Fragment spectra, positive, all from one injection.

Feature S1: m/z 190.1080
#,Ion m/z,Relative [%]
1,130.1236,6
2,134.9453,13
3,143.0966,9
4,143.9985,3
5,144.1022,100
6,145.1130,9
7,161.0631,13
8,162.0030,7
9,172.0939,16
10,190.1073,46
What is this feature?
Ion formula C8H16NO4+; adduct and structure open. Estimated probability 0.94. RT = 122 s.
Peaks:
- 190.1073 = precursor
- 144.1022 = C7H14NO2+

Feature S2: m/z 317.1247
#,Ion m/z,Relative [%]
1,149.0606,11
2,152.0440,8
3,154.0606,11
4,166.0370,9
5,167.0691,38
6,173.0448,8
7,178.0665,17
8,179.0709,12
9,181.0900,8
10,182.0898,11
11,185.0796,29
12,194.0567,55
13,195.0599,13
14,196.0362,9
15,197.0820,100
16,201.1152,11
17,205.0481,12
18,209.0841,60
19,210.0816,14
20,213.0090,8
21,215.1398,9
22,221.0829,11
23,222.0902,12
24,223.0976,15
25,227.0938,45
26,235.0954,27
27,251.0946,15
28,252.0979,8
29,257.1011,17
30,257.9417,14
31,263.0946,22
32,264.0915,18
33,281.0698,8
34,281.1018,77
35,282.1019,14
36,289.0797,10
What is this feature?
C14H21O8+; most likely C14H20O8 as [M+H]+. No structure assigned. Estimated probability 0.94. RT = 137 s.
Peaks:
- 281.1018 = C14H17O6+
- 263.0946 = C14H15O5+
- 257.1011 = C12H17O6+
- 251.0946 = C13H15O5+
- 235.0954 = C13H15O4+
- 227.0938 = C11H15O5+
- 223.0976 = C12H15O4+
- 221.0829 = C12H13O4+
- 205.0481 = C11H9O4+
- 197.0820 = C10H13O4+
- 185.0796 = C9H13O4+
- 179.0709 = C10H11O3+
- 173.0448 = C7H9O5+
- 167.0691 = C9H11O3+
- 149.0606 = C9H9O2+

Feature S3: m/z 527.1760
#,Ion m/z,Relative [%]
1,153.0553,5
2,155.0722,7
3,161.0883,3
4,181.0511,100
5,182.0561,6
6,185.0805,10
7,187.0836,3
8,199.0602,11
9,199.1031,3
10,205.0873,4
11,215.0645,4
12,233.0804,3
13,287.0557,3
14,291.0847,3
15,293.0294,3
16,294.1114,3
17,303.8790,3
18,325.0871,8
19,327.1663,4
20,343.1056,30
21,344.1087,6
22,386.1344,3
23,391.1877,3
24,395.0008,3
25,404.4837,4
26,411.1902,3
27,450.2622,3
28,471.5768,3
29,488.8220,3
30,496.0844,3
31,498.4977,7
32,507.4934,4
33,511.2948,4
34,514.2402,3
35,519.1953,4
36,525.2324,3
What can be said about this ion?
C24H31O13+; most likely C24H30O13 as [M+H]+. No structure assigned. Estimated probability 0.92. RT = 198 s.
Possible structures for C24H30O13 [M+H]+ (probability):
- COc1cc(C(=O)OCC2OC(Oc3cc(OC)c(OC)c(OC)c3)C(O)C(O)C2O)cc(OC)c1O, p=20%
- COc1cc(OC)c(OC2OC(COC(=O)c3cc(OC)c(O)c(OC)c3)C(O)C(O)C2O)c(OC)c1 (in silico), p=3%
- other, p=77%
Peaks:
- 343.1056 = C15H19O9+
- 199.0602 = C9H11O5+
- 185.0805 = C9H13O4+
- 181.0511 = C9H9O4+
- 155.0722 = C8H11O3+
- 153.0553 = C8H9O3+

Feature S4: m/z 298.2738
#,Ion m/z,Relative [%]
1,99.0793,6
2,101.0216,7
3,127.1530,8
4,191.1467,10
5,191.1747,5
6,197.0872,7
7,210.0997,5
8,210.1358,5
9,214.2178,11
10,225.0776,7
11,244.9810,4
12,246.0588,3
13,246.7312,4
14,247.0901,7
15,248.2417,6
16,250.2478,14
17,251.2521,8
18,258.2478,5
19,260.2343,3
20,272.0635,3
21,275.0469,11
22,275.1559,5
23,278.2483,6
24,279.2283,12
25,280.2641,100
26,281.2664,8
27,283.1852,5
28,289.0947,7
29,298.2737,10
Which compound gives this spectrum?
Ion formula C18H36NO2+; adduct and structure open. Estimated probability 0.97. RT = 290 s.
Peaks:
- 298.2737 = precursor
- 280.2641 = C18H34NO+
- 214.2178 = C13H28NO+
- 99.0793 = C6H11O+

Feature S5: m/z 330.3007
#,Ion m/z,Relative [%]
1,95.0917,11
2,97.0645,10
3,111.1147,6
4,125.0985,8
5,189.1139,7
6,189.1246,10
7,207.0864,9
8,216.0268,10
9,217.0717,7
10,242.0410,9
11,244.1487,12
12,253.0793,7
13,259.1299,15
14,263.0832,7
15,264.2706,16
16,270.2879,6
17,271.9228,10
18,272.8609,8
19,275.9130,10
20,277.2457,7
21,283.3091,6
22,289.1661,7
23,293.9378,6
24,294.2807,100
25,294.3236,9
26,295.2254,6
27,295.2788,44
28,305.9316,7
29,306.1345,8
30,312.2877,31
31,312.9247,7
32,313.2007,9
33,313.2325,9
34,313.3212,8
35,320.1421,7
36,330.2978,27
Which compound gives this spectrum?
Ion formula C19H40NO3+; adduct and structure open. Estimated probability 0.92. RT = 302 s.
Possible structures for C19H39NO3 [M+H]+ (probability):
- Penaresidin A, CCC(C)C(O)CCCCCCCCCCC1NC(CO)C1O, p=12%
- Penaresidin B, CC(C)CC(O)CCCCCCCCCCC1NC(CO)C1O, p=4%
- other, p=84%
Peaks:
- 330.2978 = precursor
- 312.2877 = C19H38NO2+
- 294.2807 = C19H36NO+
- 264.2706 = C18H34N+
- 97.0645 = C6H9O+

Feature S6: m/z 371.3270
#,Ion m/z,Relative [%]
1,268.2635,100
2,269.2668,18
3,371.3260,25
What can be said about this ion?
Ion formula C21H43N2O3+; adduct and structure open. Estimated probability 0.99. RT = 316 s.
Peaks:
- 371.3260 = precursor
- 268.2635 = C17H34NO+

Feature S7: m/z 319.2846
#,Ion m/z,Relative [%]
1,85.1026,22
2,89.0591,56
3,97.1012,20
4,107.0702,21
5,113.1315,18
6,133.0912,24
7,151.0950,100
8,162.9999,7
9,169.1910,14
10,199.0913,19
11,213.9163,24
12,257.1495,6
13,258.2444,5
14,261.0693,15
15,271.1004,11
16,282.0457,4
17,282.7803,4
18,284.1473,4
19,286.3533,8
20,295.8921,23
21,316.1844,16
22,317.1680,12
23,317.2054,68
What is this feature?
C18H39O4+; most likely C18H38O4 as [M+H]+. No structure assigned. Estimated probability 0.94. RT = 366 s.
Possible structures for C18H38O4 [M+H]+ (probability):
- Triethylene Glycol Monododecyl Ether, CCCCCCCCCCCCOCCOCCOCCO, p=18%
- other, p=82%
Peaks:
- 151.0950 = C6H15O4+
- 113.1315 = C8H17+
- 107.0702 = C4H11O3+
- 97.1012 = C7H13+
- 85.1026 = C6H13+

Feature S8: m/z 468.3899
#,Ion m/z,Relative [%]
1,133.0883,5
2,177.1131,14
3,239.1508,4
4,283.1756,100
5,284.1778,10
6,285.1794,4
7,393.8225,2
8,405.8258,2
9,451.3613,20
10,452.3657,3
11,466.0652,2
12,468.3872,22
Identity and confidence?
C24H54NO7+; most likely C24H50O7 as [M+NH4]+. No structure assigned. Estimated probability 0.94. RT = 393 s.
Possible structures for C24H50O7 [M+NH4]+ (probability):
- Hexaethylene glycol monododecyl ether, CCCCCCCCCCCCOCCOCCOCCOCCOCCOCCO, p=45%
- CCCCCCCCCCC(C)OCCOCCOCCOCCOCCOCCO (in silico), p=4%
- CCCCCCCC(CCCC)OCCOCCOCCOCCOCCOCCO, p=3%
- other, p=48%
Peaks:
- 468.3872 = precursor
- 451.3613 = C24H51O7+
- 283.1756 = C12H27O7+
- 239.1508 = C10H23O6+

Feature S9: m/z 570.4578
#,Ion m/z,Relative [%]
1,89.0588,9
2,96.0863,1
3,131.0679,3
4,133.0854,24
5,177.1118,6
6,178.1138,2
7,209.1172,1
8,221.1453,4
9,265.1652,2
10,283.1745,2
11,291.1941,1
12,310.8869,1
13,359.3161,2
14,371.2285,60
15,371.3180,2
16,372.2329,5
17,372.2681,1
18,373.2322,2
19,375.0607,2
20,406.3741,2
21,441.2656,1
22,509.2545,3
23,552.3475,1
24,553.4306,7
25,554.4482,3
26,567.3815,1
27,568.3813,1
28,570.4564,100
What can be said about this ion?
C29H64NO9+; most likely C29H60O9 as [M+NH4]+. No structure assigned. Estimated probability 0.91. RT = 412 s.
Possible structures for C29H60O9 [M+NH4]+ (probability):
- CCCCCCCCCCCC(C)OCCOCCOCCOCCOCCOCCOCCOCCO, p=23%
- CCCCCCCCCCCCCOCCOCCOCCOCCOCCOCCOCCOCCO, p=6%
- CCCCCCC(CCCCCC)OCCOCCOCCOCCOCCOCCOCCOCCO (in silico), p=3%
- other, p=68%
Peaks:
- 570.4564 = precursor
- 553.4306 = C29H61O9+
- 371.2285 = C16H35O9+
- 177.1118 = C8H17O4+
- 133.0854 = C6H13O3+
- 89.0588 = C4H9O2+

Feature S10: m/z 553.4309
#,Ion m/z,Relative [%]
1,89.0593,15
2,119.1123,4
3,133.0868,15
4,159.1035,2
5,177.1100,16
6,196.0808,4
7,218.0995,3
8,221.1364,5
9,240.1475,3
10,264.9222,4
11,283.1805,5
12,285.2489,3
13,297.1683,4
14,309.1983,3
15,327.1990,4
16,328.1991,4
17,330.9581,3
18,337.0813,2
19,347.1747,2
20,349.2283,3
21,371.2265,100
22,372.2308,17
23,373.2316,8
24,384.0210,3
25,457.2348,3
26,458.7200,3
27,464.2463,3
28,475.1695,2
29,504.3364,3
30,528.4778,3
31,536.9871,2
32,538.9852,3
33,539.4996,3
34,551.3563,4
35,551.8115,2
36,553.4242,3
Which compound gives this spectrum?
Ion formula C29H61O9+; adduct and structure open. Another ion of the same compound would help confirm this. Estimated probability 0.94. RT = 413 s.
Peaks:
- 371.2265 = C16H35O9+
- 221.1364 = C10H21O5+
- 133.0868 = C6H13O3+
- 89.0593 = C4H9O2+

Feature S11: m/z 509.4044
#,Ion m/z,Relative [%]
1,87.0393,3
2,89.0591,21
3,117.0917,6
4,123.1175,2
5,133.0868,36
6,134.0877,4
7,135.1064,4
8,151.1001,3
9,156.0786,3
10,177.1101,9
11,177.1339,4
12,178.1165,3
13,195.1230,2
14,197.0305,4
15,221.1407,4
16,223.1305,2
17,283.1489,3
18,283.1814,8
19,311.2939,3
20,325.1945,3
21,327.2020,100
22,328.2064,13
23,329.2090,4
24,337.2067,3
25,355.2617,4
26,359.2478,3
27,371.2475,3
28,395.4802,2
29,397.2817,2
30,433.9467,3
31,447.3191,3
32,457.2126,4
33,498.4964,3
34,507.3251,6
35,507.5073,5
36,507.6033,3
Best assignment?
Ion formula C27H57O8+; adduct and structure open. Another ion of the same compound would help confirm this. Estimated probability 0.91. RT = 414 s.
Peaks:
- 327.2020 = C14H31O8+
- 117.0917 = C6H13O2+

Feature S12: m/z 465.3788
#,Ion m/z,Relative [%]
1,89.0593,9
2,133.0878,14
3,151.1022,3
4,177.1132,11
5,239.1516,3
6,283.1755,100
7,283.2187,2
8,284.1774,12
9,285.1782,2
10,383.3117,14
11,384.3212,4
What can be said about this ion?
C25H53O7+; most likely C25H52O7 as [M+H]+. No structure assigned. Estimated probability 0.95. RT = 414 s.
Possible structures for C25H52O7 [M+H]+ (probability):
- CCCCCCCCCCCCCOCCOCCOCCOCCOCCOCCO, p=8%
- CCCCCCCCC(CCCC)OCCOCCOCCOCCOCCOCCO, p=4%
- CCCCCCCC(CCCCC)OCCOCCOCCOCCOCCOCCO, p=4%
- CCCCCCCCCCCC(C)OCCOCCOCCOCCOCCOCCO (in silico), p=3%
- other, p=81%
Peaks:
- 383.3117 = C23H43O4+
- 283.1755 = C12H27O7+

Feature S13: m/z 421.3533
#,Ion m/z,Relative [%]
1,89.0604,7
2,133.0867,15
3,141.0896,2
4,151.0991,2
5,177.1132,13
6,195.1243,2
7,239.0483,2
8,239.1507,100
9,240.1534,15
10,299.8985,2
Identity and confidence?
C23H49O6+; most likely C23H48O6 as [M+H]+. No structure assigned. Estimated probability 0.92. RT = 416 s.
Possible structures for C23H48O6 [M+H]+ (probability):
- 2-[2-[2-[2-(2-tridecoxyethoxy)ethoxy]ethoxy]ethoxy]ethanol, CCCCCCCCCCCCCOCCOCCOCCOCCOCCO, p=46%
- CC(C)CC(C)CC(C)CC(C)COCCOCCOCCOCCOCCO, p=4%
- CC(C)CC(C)CCCC(C)CCOCCOCCOCCOCCOCCO, p=3%
- other, p=47%
Peaks:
- 239.1507 = C10H23O6+

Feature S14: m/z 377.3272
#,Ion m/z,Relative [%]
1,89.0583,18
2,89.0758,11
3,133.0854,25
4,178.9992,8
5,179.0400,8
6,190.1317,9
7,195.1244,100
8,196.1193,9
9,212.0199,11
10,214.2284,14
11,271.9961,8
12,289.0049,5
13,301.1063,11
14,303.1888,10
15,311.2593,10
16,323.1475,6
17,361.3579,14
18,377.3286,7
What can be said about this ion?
Ion formula C21H45O5+; adduct and structure open. Another ion of the same compound would help confirm this. Estimated probability 0.95. RT = 418 s.
Peaks:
- 377.3286 = precursor
- 311.2593 = C19H35O3+
- 195.1244 = C8H19O5+

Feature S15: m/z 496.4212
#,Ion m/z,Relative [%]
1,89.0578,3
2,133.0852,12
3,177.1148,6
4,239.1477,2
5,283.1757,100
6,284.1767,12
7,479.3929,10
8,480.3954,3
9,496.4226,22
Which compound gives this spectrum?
C26H58NO7+; most likely C26H54O7 as [M+NH4]+. No structure assigned. Estimated probability 0.97. RT = 435 s.
Possible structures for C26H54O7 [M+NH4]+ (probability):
- 3,6,9,12,15,18-Hexaoxadotriacontan-1-ol, CCCCCCCCCCCCCCOCCOCCOCCOCCOCCOCCO, p=28%
- CCCCCCCCCCCCC(C)OCCOCCOCCOCCOCCOCCO (in silico), p=5%
- other, p=67%
Peaks:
- 496.4226 = precursor
- 479.3929 = C26H55O7+
- 283.1757 = C12H27O7+

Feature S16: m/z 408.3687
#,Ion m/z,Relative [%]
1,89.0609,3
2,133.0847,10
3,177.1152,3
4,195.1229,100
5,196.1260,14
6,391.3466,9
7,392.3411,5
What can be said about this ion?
C22H50NO5+; most likely C22H46O5 as [M+NH4]+. No structure assigned. Class: Organooxygen compounds. Estimated probability 0.94. RT = 437 s.
Possible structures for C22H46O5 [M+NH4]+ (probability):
- 2-[2-[2-(2-tetradecoxyethoxy)ethoxy]ethoxy]ethanol, CCCCCCCCCCCCCCOCCOCCOCCOCCO, p=50%
- other, p=50%
Peaks:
- 392.3411 = C21H46NO5+
- 391.3466 = C22H47O5+
- 195.1229 = C8H19O5+

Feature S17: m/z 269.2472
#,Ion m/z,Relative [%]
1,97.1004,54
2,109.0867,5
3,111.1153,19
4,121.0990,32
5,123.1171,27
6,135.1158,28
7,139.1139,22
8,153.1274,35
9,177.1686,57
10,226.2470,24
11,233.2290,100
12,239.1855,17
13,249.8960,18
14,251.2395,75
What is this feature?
C17H33O2+; most likely C17H32O2 as [M+H]+. No structure assigned. Estimated probability 0.90. RT = 448 s.
Possible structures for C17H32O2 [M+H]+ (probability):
- 12-hexyl-oxacyclododecan-2-one, CCCCCCC1CCCCCCCCCC(=O)O1, p=4%
- 8-decyloxocan-2-one, CCCCCCCCCCC1CCCCCC(=O)O1, p=3%
- other, p=93%
Peaks:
- 251.2395 = C17H31O+
- 233.2290 = C17H29+
- 153.1274 = C10H17O+
- 135.1158 = C10H15+
- 123.1171 = C9H15+
- 111.1153 = C8H15+
- 97.1004 = C7H13+

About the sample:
Source: Homo sapiens
Mass spectrometer: maXis
Clinical group: healthy
Extract: ethanol-water 1:1
Method: C18 reverse phase, ESI positive, maXis
Material: facial skin swab
Data set: Shiseido skin samples
